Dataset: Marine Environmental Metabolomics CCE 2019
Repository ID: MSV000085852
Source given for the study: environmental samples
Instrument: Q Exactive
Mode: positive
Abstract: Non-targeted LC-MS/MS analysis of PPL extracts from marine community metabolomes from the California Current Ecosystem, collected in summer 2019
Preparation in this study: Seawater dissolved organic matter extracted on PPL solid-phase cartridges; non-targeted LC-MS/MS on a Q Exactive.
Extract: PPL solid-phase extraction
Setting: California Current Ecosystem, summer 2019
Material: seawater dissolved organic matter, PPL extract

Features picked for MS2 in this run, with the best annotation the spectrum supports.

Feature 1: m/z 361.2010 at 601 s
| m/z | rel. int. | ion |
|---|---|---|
| 119.086 | 34 | C9H11+ |
| 133.065 | 39 | C9H9O+ |
| 157.101 | 36 | C12H13+ |
| 161.096 | 30 | C11H13O+ |
| 171.117 | 39 | C13H15+ loss of C8H14O5 |
| 173.096 | 30 | C12H13O+ loss of C9H16O4 |
| 183.117 | 30 | C14H15+ loss of C7H14O5 |
| 185.132 | 45 | C14H17+ loss of C7H12O5 |
| 199.112 | 42 | C14H15O+ loss of C7H14O4 |
| 199.148 | 33 | C15H19+ loss of C6H10O5 |
| 209.133 | 36 | C16H17+ loss of C5H12O5 |
| 213.128 | 40 | C15H17O+ loss of C6H12O4 |
| 223.149 | 36 | C17H19+ loss of C4H10O5 |
| 227.107 | 48 | C15H15O2+ loss of C6H14O3 |
| 227.143 | 38 |  |
| 241.123 | 50 | C16H17O2+ loss of C5H12O3 |
| 241.159 | 52 | C17H21O+ loss of C4H8O4 |
| 269.117 | 61 |  |
| 269.154 | 61 | C18H21O2+ loss of C3H8O3 |
| 283.169 | 83 | C19H23O2+ loss of C2H6O3 |
| 287.164 | 34 | C18H23O3+ loss of C3H6O2 |
| 301.143 | 52 | C18H21O4+ loss of C3H8O |
| 301.180 | 75 | C19H25O3+ loss of C2H4O2 |
| 311.164 | 48 | C20H23O3+ loss of CH6O2 |
| 329.138 | 36 |  |
| 329.175 | 100 | C20H25O4+ loss of CH4O |
| 343.191 | 40 | C21H27O4+ loss of H2O |
| 361.201 | 69 | C21H29O5+ precursor |
Assignment: Composition C21H29O5+; not identified further. Confidence 0.99.
Structure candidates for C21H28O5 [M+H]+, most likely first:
C=C1CC23CC1CCC2C1CCC(=O)C(C)(C(=O)OC)C1C3C(=O)OC 0.07
C=C1CC23CC1(C)CCC2C12CCC(O)C(C)(C(=O)O1)C2C3C(=O)OC 0.03
other 0.90

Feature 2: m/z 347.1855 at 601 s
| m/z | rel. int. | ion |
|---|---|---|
| 81.070 | 36 | C6H9+ |
| 95.086 | 33 | C7H11+ |
| 107.086 | 30 | C8H11+ |
| 133.101 | 35 | C10H13+ |
| 145.101 | 39 | C11H13+ |
| 157.101 | 51 | C12H13+ loss of C8H14O5 |
| 159.117 | 38 | C12H15+ loss of C8H12O5 |
| 171.117 | 37 | C13H15+ loss of C7H12O5 |
| 185.133 | 41 | C14H17+ loss of C6H10O5 |
| 195.117 | 36 | C15H15+ loss of C5H12O5 |
| 199.112 | 41 | C14H15O+ loss of C6H12O4 |
| 199.148 | 35 | C15H19+ loss of C5H8O5 |
| 209.133 | 40 | C16H17+ loss of C4H10O5 |
| 213.127 | 43 | C15H17O+ loss of C5H10O4 |
| 227.108 | 43 | C15H15O2+ loss of C5H12O3 |
| 227.143 | 68 | C16H19O+ loss of C4H8O4 |
| 241.123 | 33 | C16H17O2+ loss of C4H10O3 |
| 241.159 | 43 | C17H21O+ loss of C3H6O4 |
| 255.102 | 32 |  |
| 255.138 | 77 | C17H19O2+ loss of C3H8O3 |
| 269.154 | 73 | C18H21O2+ loss of C2H6O3 |
| 273.149 | 45 | C17H21O3+ loss of C3H6O2 |
| 287.128 | 30 |  |
| 287.164 | 64 | C18H23O3+ loss of C2H4O2 |
| 297.149 | 43 | C19H21O3+ loss of CH6O2 |
| 315.160 | 82 | C19H23O4+ loss of CH4O |
| 329.174 | 36 |  |
| 347.185 | 100 | C20H27O5+ precursor |
Assignment: Composition C20H27O5+; not identified further. Confidence 1.00.

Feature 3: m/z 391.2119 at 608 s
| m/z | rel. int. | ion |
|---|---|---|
| 93.071 | 7 | C7H9+ |
| 119.086 | 8 | C9H11+ |
| 133.101 | 8 | C10H13+ |
| 149.023 | 100 | C8H5O3+ |
| 157.101 | 7 | C12H13+ |
| 167.034 | 8 | C8H7O4+ |
| 169.101 | 7 | C13H13+ |
| 171.117 | 7 | C13H15+ |
| 173.096 | 8 | C12H13O+ |
| 183.117 | 8 | C14H15+ |
| 197.133 | 10 | C15H17+ loss of C7H14O6 |
| 211.112 | 8 | C15H15O+ loss of C7H16O5 |
| 211.148 | 7 | C16H19+ loss of C6H12O6 |
| 225.128 | 10 | C16H17O+ loss of C6H14O5 |
| 239.143 | 13 | C17H19O+ loss of C5H12O5 |
| 253.123 | 7 |  |
| 253.159 | 10 | C18H21O+ loss of C4H10O5 |
| 257.154 | 8 | C17H21O2+ loss of C5H10O4 |
| 271.168 | 9 |  |
| 281.154 | 13 | C19H21O2+ loss of C3H10O4 |
| 285.149 | 7 | C18H21O3+ loss of C4H10O3 |
| 299.165 | 15 | C19H23O3+ loss of C3H8O3 |
| 313.180 | 14 | C20H25O3+ loss of C2H6O3 |
| 327.160 | 8 | C20H23O4+ loss of C2H8O2 |
| 331.190 | 9 | C20H27O4+ loss of C2H4O2 |
| 341.175 | 9 | C21H25O4+ loss of CH6O2 |
| 359.186 | 14 | C21H27O5+ loss of CH4O |
| 391.215 | 13 | C22H31O6+ precursor |
Assignment: Composition C22H31O6+; not identified further. Confidence 1.00.

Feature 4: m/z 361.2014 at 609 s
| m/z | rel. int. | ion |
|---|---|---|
| 107.086 | 34 | C8H11+ |
| 119.086 | 41 | C9H11+ |
| 121.101 | 34 | C9H13+ |
| 157.101 | 48 | C12H13+ |
| 171.117 | 36 | C13H15+ loss of C8H14O5 |
| 173.097 | 30 | C12H13O+ loss of C9H16O4 |
| 199.112 | 33 | C14H15O+ loss of C7H14O4 |
| 199.149 | 37 | C15H19+ loss of C6H10O5 |
| 209.133 | 44 | C16H17+ loss of C5H12O5 |
| 213.128 | 36 | C15H17O+ loss of C6H12O4 |
| 223.114 | 32 |  |
| 223.148 | 45 | C17H19+ loss of C4H10O5 |
| 227.108 | 33 | C15H15O2+ loss of C6H14O3 |
| 227.143 | 44 | C16H19O+ loss of C5H10O4 |
| 241.122 | 47 | C16H17O2+ loss of C5H12O3 |
| 241.159 | 43 | C17H21O+ loss of C4H8O4 |
| 251.143 | 36 | C18H19O+ loss of C3H10O4 |
| 255.138 | 33 | C17H19O2+ loss of C4H10O3 |
| 269.118 | 35 |  |
| 269.154 | 76 | C18H21O2+ loss of C3H8O3 |
| 283.170 | 64 | C19H23O2+ loss of C2H6O3 |
| 287.165 | 48 | C18H23O3+ loss of C3H6O2 |
| 301.143 | 34 | C18H21O4+ loss of C3H8O |
| 301.180 | 77 | C19H25O3+ loss of C2H4O2 |
| 311.164 | 42 | C20H23O3+ loss of CH6O2 |
| 329.138 | 36 |  |
| 329.175 | 100 | C20H25O4+ loss of CH4O |
| 361.201 | 79 | C21H29O5+ precursor |
Assignment: Composition C21H29O5+; not identified further. Confidence 1.00.

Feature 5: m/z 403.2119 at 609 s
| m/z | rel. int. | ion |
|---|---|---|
| 95.086 | 29 | C7H11+ |
| 107.086 | 39 | C8H11+ |
| 119.086 | 34 | C9H11+ |
| 121.101 | 26 | C9H13+ |
| 123.081 | 27 | C8H11O+ |
| 133.101 | 30 | C10H13+ |
| 151.097 | 26 | C6H15O4+ |
| 157.101 | 26 | C12H13+ |
| 171.117 | 33 | C13H15+ |
| 209.132 | 28 | C16H17+ loss of C7H14O6 |
| 211.114 | 28 |  |
| 223.150 | 33 | C17H19+ loss of C6H12O6 |
| 237.128 | 28 | C17H17O+ loss of C6H14O5 |
| 251.146 | 32 |  |
| 255.139 | 29 | C17H19O2+ loss of C6H12O4 |
| 265.159 | 37 | C19H21O+ loss of C4H10O5 |
| 269.153 | 34 | C18H21O2+ loss of C5H10O4 |
| 279.139 | 25 |  |
| 283.169 | 36 | C19H23O2+ loss of C4H8O4 |
| 293.154 | 52 | C20H21O2+ loss of C3H10O4 |
| 297.186 | 34 | C20H25O2+ loss of C3H6O4 |
| 311.164 | 58 | C20H23O3+ loss of C3H8O3 |
| 325.180 | 44 | C21H25O3+ loss of C2H6O3 |
| 329.175 | 25 | C20H25O4+ loss of C3H6O2 |
| 343.191 | 46 | C21H27O4+ loss of C2H4O2 |
| 353.175 | 40 | C22H25O4+ loss of CH6O2 |
| 371.186 | 72 | C22H27O5+ loss of CH4O |
| 403.212 | 100 | C23H31O6+ precursor |
Assignment: Composition C23H31O6+; not identified further. Confidence 1.00.

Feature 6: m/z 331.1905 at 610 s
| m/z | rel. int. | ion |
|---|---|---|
| 88.076 | 25 |  |
| 100.076 | 37 |  |
| 119.086 | 28 | C9H11+ |
| 157.101 | 25 | C12H13+ loss of C8H14O4 |
| 169.101 | 27 | C13H13+ loss of C7H14O4 |
| 171.117 | 27 | C13H15+ loss of C7H12O4 |
| 183.117 | 41 | C14H15+ loss of C6H12O4 |
| 197.096 | 27 | C14H13O+ loss of C6H14O3 |
| 197.133 | 34 | C15H17+ loss of C5H10O4 |
| 211.112 | 40 | C15H15O+ loss of C5H12O3 |
| 211.148 | 48 |  |
| 225.128 | 30 | C16H17O+ loss of C4H10O3 |
| 225.164 | 46 | C17H21+ loss of C3H6O4 |
| 229.123 | 35 | C15H17O2+ loss of C5H10O2 |
| 239.107 | 27 |  |
| 239.143 | 30 | C17H19O+ loss of C3H8O3 |
| 253.159 | 50 | C18H21O+ loss of C2H6O3 |
| 257.116 | 26 |  |
| 257.154 | 41 | C17H21O2+ loss of C3H6O2 |
| 271.133 | 60 | C17H19O3+ loss of C3H8O |
| 271.169 | 71 | C18H23O2+ loss of C2H4O2 |
| 281.153 | 26 |  |
| 285.185 | 35 | C19H25O2+ loss of CH2O2 |
| 299.128 | 35 |  |
| 299.164 | 62 | C19H23O3+ loss of CH4O |
| 313.180 | 45 | C20H25O3+ loss of H2O |
| 313.330 | 35 |  |
| 331.190 | 100 | C20H27O4+ precursor |
Assignment: Composition C20H27O4+; not identified further. Confidence 1.00.

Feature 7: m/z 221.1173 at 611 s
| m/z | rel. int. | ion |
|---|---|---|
| 83.086 | 2 | C6H11+ loss of C7H6O3 |
| 85.029 | 1 |  |
| 95.050 | 2 | C6H7O+ loss of C7H10O2 |
| 95.086 | 2 |  |
| 105.070 | 1 |  |
| 111.044 | 3 | C6H7O2+ loss of C7H10O |
| 119.086 | 2 | C9H11+ loss of C4H6O3 |
| 123.081 | 1 |  |
| 123.117 | 1 |  |
| 125.060 | 7 | C7H9O2+ loss of C6H8O |
| 129.055 | 2 |  |
| 133.101 | 5 | C10H13+ loss of C3H4O3 |
| 135.081 | 1 |  |
| 137.060 | 42 | C8H9O2+ loss of C5H8O |
| 137.095 | 1 |  |
| 147.117 | 3 | C11H15+ loss of C2H2O3 |
| 151.076 | 3 | C9H11O2+ loss of C4H6O |
| 151.112 | 8 | C10H15O+ loss of C3H2O2 |
| 161.096 | 8 | C11H13O+ loss of C2H4O2 |
| 161.133 | 1 |  |
| 163.075 | 1 |  |
| 165.055 | 38 | C9H9O3+ loss of C4H8 |
| 165.091 | 3 | C10H13O2+ loss of C3H4O |
| 175.112 | 8 | C12H15O+ loss of CH2O2 |
| 179.107 | 5 | C11H15O2+ loss of C2H2O |
| 193.122 | 27 | C12H17O2+ loss of CO |
| 203.107 | 2 |  |
| 221.117 | 100 | C13H17O3+ precursor |
Assignment: Composition C13H17O3+; not identified further. Confidence 1.00.

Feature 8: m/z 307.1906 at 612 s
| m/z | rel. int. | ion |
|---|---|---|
| 81.071 | 11 | C6H9+ |
| 93.070 | 11 | C7H9+ |
| 95.086 | 12 | C7H11+ |
| 107.086 | 15 | C8H11+ |
| 109.102 | 12 | C8H13+ loss of C10H14O4 |
| 119.086 | 15 | C9H11+ loss of C9H16O4 |
| 121.101 | 11 | C9H13+ loss of C9H14O4 |
| 145.101 | 13 | C11H13+ loss of C7H14O4 |
| 147.117 | 11 | C11H15+ loss of C7H12O4 |
| 159.117 | 21 | C12H15+ loss of C6H12O4 |
| 171.117 | 10 | C13H15+ loss of C5H12O4 |
| 173.097 | 15 | C12H13O+ loss of C6H14O3 |
| 173.133 | 15 | C13H17+ loss of C5H10O4 |
| 177.091 | 13 | C11H13O2+ loss of C7H14O2 |
| 187.112 | 16 | C13H15O+ loss of C5H12O3 |
| 187.149 | 13 | C14H19+ loss of C4H8O4 |
| 191.107 | 11 | C12H15O2+ loss of C6H12O2 |
| 215.107 | 16 |  |
| 229.158 | 14 |  |
| 233.154 | 100 | C15H21O2+ loss of C3H6O2 |
| 247.131 | 18 |  |
| 247.170 | 23 | C16H23O2+ loss of C2H4O2 |
| 251.047 | 25 |  |
| 275.129 | 10 |  |
| 275.165 | 21 | C17H23O3+ loss of CH4O |
| 279.197 | 10 | C17H27O3+ loss of CO |
| 289.180 | 14 | C18H25O3+ loss of H2O |
| 307.191 | 35 | C18H27O4+ precursor |
Assignment: Composition C18H27O4+; not identified further. Confidence 1.00.

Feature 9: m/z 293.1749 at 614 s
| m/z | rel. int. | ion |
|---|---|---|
| 81.071 | 9 | C6H9+ |
| 95.086 | 11 | C7H11+ loss of C10H14O4 |
| 105.070 | 10 | C8H9+ loss of C9H16O4 |
| 107.086 | 11 | C8H11+ loss of C9H14O4 |
| 111.081 | 9 | C7H11O+ loss of C10H14O3 |
| 119.086 | 13 | C9H11+ loss of C8H14O4 |
| 121.101 | 14 | C9H13+ loss of C8H12O4 |
| 133.101 | 8 | C10H13+ loss of C7H12O4 |
| 145.102 | 11 | C11H13+ loss of C6H12O4 |
| 149.096 | 9 | C10H13O+ loss of C7H12O3 |
| 153.055 | 10 | C8H9O3+ loss of C9H16O |
| 159.117 | 17 | C12H15+ loss of C5H10O4 |
| 163.112 | 13 | C11H15O+ loss of C6H10O3 |
| 173.097 | 10 | C12H13O+ loss of C5H12O3 |
| 173.133 | 15 | C13H17+ loss of C4H8O4 |
| 177.091 | 9 | C11H13O2+ loss of C6H12O2 |
| 181.050 | 26 | C9H9O4+ loss of C8H16 |
| 187.112 | 9 | C13H15O+ loss of C4H10O3 |
| 191.107 | 32 | C12H15O2+ loss of C5H10O2 |
| 195.101 | 11 |  |
| 201.127 | 11 | C14H17O+ loss of C3H8O3 |
| 209.117 | 45 | C12H17O3+ loss of C5H8O |
| 219.102 | 19 | C13H15O3+ loss of C4H10O |
| 219.137 | 11 |  |
| 233.117 | 9 |  |
| 233.153 | 15 |  |
| 237.112 | 100 | C13H17O4+ loss of C4H8 |
| 261.149 | 20 | C16H21O3+ loss of CH4O |
Assignment: Composition C17H25O4+; not identified further. Confidence 1.00.

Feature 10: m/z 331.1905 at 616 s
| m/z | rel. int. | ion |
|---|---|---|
| 95.086 | 20 | C7H11+ |
| 101.060 | 71 | C5H9O2+ |
| 105.034 | 22 | C7H5O+ |
| 119.086 | 19 | C9H11+ |
| 129.055 | 64 | C6H9O3+ |
| 133.101 | 19 | C10H13+ loss of C10H14O4 |
| 135.117 | 29 | C10H15+ loss of C10H12O4 |
| 153.128 | 40 | C10H17O+ loss of C10H10O3 |
| 157.102 | 29 | C12H13+ loss of C8H14O4 |
| 171.117 | 19 | C13H15+ loss of C7H12O4 |
| 183.117 | 22 | C14H15+ loss of C6H12O4 |
| 185.154 | 19 | C11H21O2+ loss of C9H6O2 |
| 197.133 | 21 | C15H17+ loss of C5H10O4 |
| 211.112 | 26 | C15H15O+ loss of C5H12O3 |
| 211.148 | 35 |  |
| 225.128 | 19 | C16H17O+ loss of C4H10O3 |
| 225.164 | 30 | C17H21+ loss of C3H6O4 |
| 229.123 | 18 | C15H17O2+ loss of C5H10O2 |
| 239.144 | 26 | C17H19O+ loss of C3H8O3 |
| 253.160 | 29 | C18H21O+ loss of C2H6O3 |
| 257.154 | 71 | C17H21O2+ loss of C3H6O2 |
| 271.134 | 32 | C17H19O3+ loss of C3H8O |
| 271.170 | 57 | C18H23O2+ loss of C2H4O2 |
| 285.186 | 22 | C19H25O2+ loss of CH2O2 |
| 299.128 | 23 |  |
| 299.165 | 48 | C19H23O3+ loss of CH4O |
| 313.180 | 18 | C20H25O3+ loss of H2O |
| 331.190 | 100 | C20H27O4+ precursor |
Assignment: Composition C20H27O4+; not identified further. Confidence 1.00.

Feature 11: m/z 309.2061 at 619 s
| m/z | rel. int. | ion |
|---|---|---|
| 83.086 | 4 | C6H11+ |
| 85.029 | 91 | C4H5O2+ |
| 87.045 | 16 | C4H7O2+ |
| 89.060 | 3 |  |
| 95.086 | 2 |  |
| 109.102 | 2 |  |
| 115.039 | 92 | C5H7O3+ loss of C13H22O |
| 119.086 | 4 |  |
| 121.101 | 4 |  |
| 133.101 | 11 | C10H13+ loss of C8H16O4 |
| 137.060 | 4 | C8H9O2+ loss of C10H20O2 |
| 137.096 | 3 |  |
| 147.117 | 4 | C11H15+ loss of C7H14O4 |
| 151.097 | 3 |  |
| 157.101 | 3 |  |
| 161.096 | 12 | C11H13O+ loss of C7H16O3 |
| 165.055 | 11 | C9H9O3+ loss of C9H20O |
| 175.112 | 35 | C12H15O+ loss of C6H14O3 |
| 179.107 | 4 | C11H15O2+ loss of C7H14O2 |
| 193.122 | 17 | C12H17O2+ loss of C6H12O2 |
| 197.080 | 2 |  |
| 203.107 | 14 |  |
| 221.117 | 100 | C13H17O3+ loss of C5H12O |
| 235.133 | 2 |  |
| 249.129 | 3 |  |
| 249.186 | 4 |  |
| 253.143 | 24 | C14H21O4+ loss of C4H8 |
| 277.180 | 4 | C17H25O3+ loss of CH4O |
Assignment: Ion C18H29O4+, likely [M+H]+ of C18H28O4; structure open. Confidence 0.84.

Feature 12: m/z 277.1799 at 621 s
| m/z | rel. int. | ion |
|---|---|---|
| 121.065 | 2 |  |
| 135.081 | 3 |  |
| 137.060 | 4 |  |
| 161.060 | 4 |  |
| 161.096 | 100 | C11H13O+ loss of C6H12O2 |
| 163.075 | 7 | C10H11O2+ loss of C7H14O |
| 165.055 | 30 | C9H9O3+ loss of C8H16 |
| 175.112 | 26 | C12H15O+ loss of C5H10O2 |
| 179.107 | 19 | C11H15O2+ loss of C6H10O |
| 203.107 | 68 | C13H15O2+ loss of C4H10O |
| 219.138 | 9 | C14H19O2+ loss of C3H6O |
| 221.117 | 63 | C13H17O3+ loss of C4H8 |
| 235.169 | 3 |  |
| 277.180 | 8 | C17H25O3+ precursor |
Assignment: Composition C17H25O3+; not identified further. Confidence 1.00.

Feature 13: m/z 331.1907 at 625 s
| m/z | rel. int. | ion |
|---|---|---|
| 81.071 | 29 | C6H9+ |
| 95.086 | 31 | C7H11+ |
| 107.086 | 33 | C8H11+ |
| 119.086 | 32 | C9H11+ |
| 147.117 | 28 | C11H15+ loss of C9H12O4 |
| 157.102 | 27 | C12H13+ loss of C8H14O4 |
| 169.103 | 35 |  |
| 170.108 | 33 |  |
| 171.117 | 27 | C13H15+ loss of C7H12O4 |
| 183.117 | 44 | C14H15+ loss of C6H12O4 |
| 197.133 | 56 | C15H17+ loss of C5H10O4 |
| 211.111 | 27 |  |
| 211.148 | 54 | C16H19+ loss of C4H8O4 |
| 215.108 | 28 | C14H15O2+ loss of C6H12O2 |
| 225.128 | 34 | C16H17O+ loss of C4H10O3 |
| 225.164 | 31 | C17H21+ loss of C3H6O4 |
| 239.143 | 62 | C17H19O+ loss of C3H8O3 |
| 253.159 | 40 | C18H21O+ loss of C2H6O3 |
| 257.117 | 29 | C16H17O3+ loss of C4H10O |
| 257.154 | 53 | C17H21O2+ loss of C3H6O2 |
| 267.138 | 34 | C18H19O2+ loss of C2H8O2 |
| 271.133 | 32 | C17H19O3+ loss of C3H8O |
| 271.169 | 100 | C18H23O2+ loss of C2H4O2 |
| 285.185 | 26 | C19H25O2+ loss of CH2O2 |
| 299.128 | 52 |  |
| 299.164 | 83 | C19H23O3+ loss of CH4O |
| 313.180 | 29 | C20H25O3+ loss of H2O |
| 331.190 | 91 | C20H27O4+ precursor |
Assignment: Composition C20H27O4+; not identified further. Confidence 1.00.

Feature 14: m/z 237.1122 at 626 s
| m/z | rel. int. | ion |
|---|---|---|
| 85.029 | 100 | C4H5O2+ loss of C9H12O2 |
| 93.070 | 48 | C7H9+ loss of C6H8O4 |
| 95.086 | 40 | C7H11+ loss of C6H6O4 |
| 105.070 | 52 | C8H9+ loss of C5H8O4 |
| 107.086 | 58 | C8H11+ loss of C5H6O4 |
| 109.102 | 74 | C8H13+ loss of C5H4O4 |
| 117.070 | 35 | C9H9+ loss of C4H8O4 |
| 119.086 | 39 | C9H11+ loss of C4H6O4 |
| 121.101 | 46 | C9H13+ loss of C4H4O4 |
| 131.086 | 45 | C10H11+ loss of C3H6O4 |
| 135.080 | 37 | C9H11O+ loss of C4H6O3 |
| 135.117 | 36 | C10H15+ loss of C3H2O4 |
| 137.097 | 39 | C9H13O+ loss of C4H4O3 |
| 139.112 | 38 | C9H15O+ loss of C4H2O3 |
| 145.065 | 40 | C10H9O+ loss of C3H8O3 |
| 145.101 | 36 | C11H13+ loss of C2H4O4 |
| 149.096 | 43 | C10H13O+ loss of C3H4O3 |
| 153.055 | 65 | C8H9O3+ loss of C5H8O |
| 153.091 | 39 | C9H13O2+ loss of C4H4O2 |
| 177.091 | 45 | C11H13O2+ loss of C2H4O2 |
| 177.128 | 49 |  |
| 181.049 | 48 | C9H9O4+ loss of C4H8 |
| 191.107 | 60 | C12H15O2+ loss of CH2O2 |
| 191.179 | 32 |  |
| 195.117 | 38 |  |
| 201.128 | 45 |  |
| 209.117 | 91 |  |
| 219.138 | 45 |  |
Assignment: Composition C13H17O4+; not identified further. Confidence 0.99.

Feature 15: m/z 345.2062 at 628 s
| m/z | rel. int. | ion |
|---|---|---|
| 81.071 | 12 | C6H9+ |
| 95.086 | 12 | C7H11+ |
| 109.102 | 11 | C8H13+ |
| 145.101 | 13 | C11H13+ |
| 157.101 | 11 | C12H13+ loss of C9H16O4 |
| 171.117 | 14 | C13H15+ loss of C8H14O4 |
| 183.117 | 16 | C14H15+ loss of C7H14O4 |
| 197.133 | 12 | C15H17+ loss of C6H12O4 |
| 211.112 | 11 | C15H15O+ loss of C6H14O3 |
| 211.147 | 14 |  |
| 225.128 | 14 | C16H17O+ loss of C5H12O3 |
| 225.164 | 14 | C17H21+ loss of C4H8O4 |
| 233.081 | 35 | C13H13O4+ loss of C8H16 |
| 239.180 | 13 | C18H23+ loss of C3H6O4 |
| 253.123 | 15 |  |
| 253.159 | 16 | C18H21O+ loss of C3H8O3 |
| 257.154 | 11 | C17H21O2+ loss of C4H8O2 |
| 267.175 | 24 | C19H23O+ loss of C2H6O3 |
| 271.133 | 12 | C17H19O3+ loss of C4H10O |
| 271.169 | 18 | C18H23O2+ loss of C3H6O2 |
| 285.149 | 25 | C18H21O3+ loss of C3H8O |
| 285.185 | 41 | C19H25O2+ loss of C2H4O2 |
| 289.144 | 52 | C17H21O4+ loss of C4H8 |
| 295.170 | 12 | C20H23O2+ loss of CH6O2 |
| 313.144 | 13 |  |
| 313.180 | 38 | C20H25O3+ loss of CH4O |
| 327.196 | 15 | C21H27O3+ loss of H2O |
| 345.206 | 100 | C21H29O4+ precursor |
Assignment: Composition C21H29O4+; not identified further. Confidence 1.00.

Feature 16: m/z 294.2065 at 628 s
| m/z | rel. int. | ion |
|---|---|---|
| 161.096 | 38 | C11H13O+ loss of C6H15NO2 |
| 165.055 | 20 | C9H9O3+ loss of C8H19N |
| 175.112 | 11 | C12H15O+ loss of C5H13NO2 |
| 179.107 | 9 | C11H15O2+ loss of C6H13NO |
| 203.107 | 40 |  |
| 219.137 | 2 |  |
| 220.141 | 4 |  |
| 221.117 | 100 | C13H17O3+ loss of C4H11N |
| 277.181 | 3 |  |
Assignment: Composition C17H28NO3+; not identified further. Confidence 1.00.

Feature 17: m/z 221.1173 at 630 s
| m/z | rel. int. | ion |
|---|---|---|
| 81.070 | 4 |  |
| 95.086 | 5 | C7H11+ loss of C6H6O3 |
| 105.070 | 7 | C8H9+ loss of C5H8O3 |
| 107.086 | 2 |  |
| 109.101 | 4 | C8H13+ loss of C5H4O3 |
| 111.081 | 3 |  |
| 119.086 | 6 | C9H11+ loss of C4H6O3 |
| 121.101 | 3 |  |
| 123.081 | 3 |  |
| 123.117 | 4 | C9H15+ loss of C4H2O3 |
| 133.065 | 3 |  |
| 133.101 | 11 | C10H13+ loss of C3H4O3 |
| 137.060 | 17 | C8H9O2+ loss of C5H8O |
| 137.096 | 3 |  |
| 147.080 | 3 |  |
| 147.117 | 4 | C11H15+ loss of C2H2O3 |
| 151.075 | 3 |  |
| 151.112 | 3 |  |
| 161.096 | 100 | C11H13O+ loss of C2H4O2 |
| 161.132 | 4 |  |
| 165.055 | 77 | C9H9O3+ loss of C4H8 |
| 165.092 | 5 | C10H13O2+ loss of C3H4O |
| 165.127 | 3 |  |
| 175.112 | 26 | C12H15O+ loss of CH2O2 |
| 179.107 | 67 | C11H15O2+ loss of C2H2O |
| 193.123 | 5 | C12H17O2+ loss of CO |
| 203.107 | 22 | C13H15O2+ loss of H2O |
| 221.117 | 69 | C13H17O3+ precursor |
Assignment: Composition C13H17O3+; not identified further. Confidence 1.00.

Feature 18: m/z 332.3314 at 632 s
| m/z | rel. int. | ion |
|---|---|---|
| 81.071 | 1 |  |
| 91.055 | 43 | C7H7+ |
| 93.070 | 1 |  |
| 95.086 | 1 |  |
| 109.102 | 2 |  |
| 119.086 | 1 |  |
| 121.101 | 1 |  |
| 171.101 | 1 |  |
| 223.148 | 1 |  |
| 240.146 | 1 |  |
| 240.269 | 27 | C16H34N+ loss of C7H8 |
| 255.174 | 2 |  |
| 258.158 | 1 |  |
| 272.173 | 1 |  |
| 283.133 | 2 |  |
| 283.170 | 4 |  |
| 297.184 | 1 |  |
| 300.167 | 1 |  |
| 315.195 | 1 |  |
| 332.331 | 100 | C23H42N+ precursor |
Assignment: [M]+ of C23H42N: Benzyl-dimethyl-tetradecylammonium, CCCCCCCCCCCCCC[N+](C)(C)Cc1ccccc1, or an isomer much like it. Confidence 0.93.
Structure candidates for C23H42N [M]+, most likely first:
Benzyl-dimethyl-tetradecylammonium, CCCCCCCCCCCCCC[N+](C)(C)Cc1ccccc1 0.93
other 0.07

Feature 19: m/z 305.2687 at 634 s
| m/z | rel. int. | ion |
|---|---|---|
| 81.071 | 7 | C6H9+ |
| 85.102 | 31 | C6H13+ |
| 87.045 | 13 | C4H7O2+ |
| 89.060 | 75 |  |
| 93.071 | 7 | C7H9+ |
| 95.086 | 10 | C7H11+ |
| 103.076 | 8 | C5H11O2+ |
| 107.071 | 11 | C4H11O3+ loss of C13H26O |
| 107.086 | 12 | C8H11+ loss of C9H26O4 |
| 109.101 | 10 | C8H13+ loss of C9H24O4 |
| 117.055 | 100 | C5H9O3+ loss of C12H28O |
| 119.086 | 10 | C9H11+ loss of C8H26O4 |
| 121.101 | 9 | C9H13+ loss of C8H24O4 |
| 133.086 | 14 |  |
| 145.102 | 8 |  |
| 149.096 | 8 |  |
| 151.097 | 26 | C6H15O4+ loss of C11H22 |
| 157.102 | 7 |  |
| 159.117 | 9 |  |
| 171.116 | 9 |  |
| 173.133 | 8 |  |
| 185.132 | 9 |  |
| 213.128 | 9 |  |
| 245.155 | 11 |  |
| 245.190 | 10 |  |
| 273.150 | 10 |  |
| 273.186 | 19 |  |
| 287.201 | 8 |  |
Assignment: Ion C17H37O4+, likely [M+H]+ of C17H36O4; structure open. Confidence 0.97.
Structure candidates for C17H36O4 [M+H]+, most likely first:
2-[2-(2-undecoxyethoxy)ethoxy]ethanol, CCCCCCCCCCCOCCOCCOCCO 0.23
other 0.77

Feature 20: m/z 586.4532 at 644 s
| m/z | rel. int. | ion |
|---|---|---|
| 81.070 | 5 | C6H9+ |
| 85.102 | 17 | C6H13+ |
| 87.044 | 7 | C4H7O2+ |
| 89.060 | 100 | C4H9O2+ |
| 93.070 | 3 |  |
| 95.050 | 4 |  |
| 95.086 | 4 |  |
| 97.102 | 5 | C7H13+ |
| 99.117 | 4 | C7H15+ |
| 105.070 | 4 |  |
| 107.086 | 3 |  |
| 109.101 | 5 | C8H13+ |
| 117.091 | 9 | C6H13O2+ |
| 119.086 | 4 | C9H11+ |
| 131.070 | 3 |  |
| 133.086 | 45 | C6H13O3+ |
| 135.081 | 3 |  |
| 149.096 | 3 |  |
| 159.117 | 5 | C12H15+ |
| 173.096 | 3 |  |
| 177.113 | 14 | C8H17O4+ |
| 183.117 | 4 |  |
| 199.206 | 3 |  |
| 211.112 | 3 |  |
| 243.232 | 6 | C15H31O2+ |
| 346.201 | 3 |  |
| 415.257 | 4 |  |
| 569.426 | 5 | C29H61O10+ loss of NH3 |
Assignment: Composition C29H64NO10+; not identified further. Class: Organooxygen compounds. Confidence 1.00.

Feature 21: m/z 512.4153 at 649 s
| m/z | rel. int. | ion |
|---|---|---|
| 83.086 | 2 | C6H11+ |
| 85.102 | 16 | C6H13+ |
| 87.045 | 4 | C4H7O2+ |
| 89.060 | 100 | C4H9O2+ |
| 97.102 | 5 | C7H13+ |
| 111.117 | 4 | C8H15+ |
| 117.091 | 6 | C6H13O2+ |
| 133.086 | 59 | C6H13O3+ |
| 177.112 | 14 | C8H17O4+ |
| 213.221 | 2 |  |
| 221.138 | 2 |  |
| 257.247 | 5 |  |
| 301.273 | 3 |  |
| 327.201 | 5 |  |
| 495.389 | 8 | C26H55O8+ loss of NH3 |
Assignment: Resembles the [M+NH4]+ spectrum of Polidocanol (CCCCCCCCCCCCOCCOCCOCCOCCOCCOCCOCCOCCOCCO, m/z 600.4681); the precursor differs by -C4H8O2. That gives C26H54O8 ([M+NH4]+). The formula is firmer than the structure.

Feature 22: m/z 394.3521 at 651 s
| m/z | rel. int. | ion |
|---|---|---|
| 83.086 | 3 |  |
| 85.102 | 29 | C6H13+ |
| 89.060 | 100 |  |
| 95.086 | 2 |  |
| 97.102 | 3 |  |
| 103.039 | 3 |  |
| 107.071 | 6 | C4H11O3+ |
| 109.102 | 3 |  |
| 111.117 | 4 |  |
| 133.086 | 51 |  |
| 149.024 | 4 |  |
| 151.097 | 11 | C6H15O4+ |
| 177.112 | 14 |  |
| 189.164 | 7 | C14H21+ |
| 195.123 | 76 | C8H19O5+ loss of C13H29N |
| 207.175 | 8 | C14H23O+ loss of C7H25NO4 |
| 239.202 | 4 |  |
| 363.310 | 14 |  |
| 377.326 | 55 | C21H45O5+ loss of NH3 |
| 394.351 | 2 | C21H48NO5+ precursor |
Assignment: Ion C21H48NO5+, likely [M+NH4]+ of C21H44O5; structure open. Class: Organooxygen compounds. Confidence 0.93.
Structure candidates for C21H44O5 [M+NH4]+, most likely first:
2-[2-[2-(2-tridecoxyethoxy)ethoxy]ethoxy]ethanol, CCCCCCCCCCCCCOCCOCCOCCOCCO 0.13
2-[2-[2-(2-tridecan-7-yloxyethoxy)ethoxy]ethoxy]ethanol, CCCCCCC(CCCCCC)OCCOCCOCCOCCO 0.06
CCCCCCCCCCCC(C)OCCOCCOCCOCCO (in silico) 0.04
other 0.77
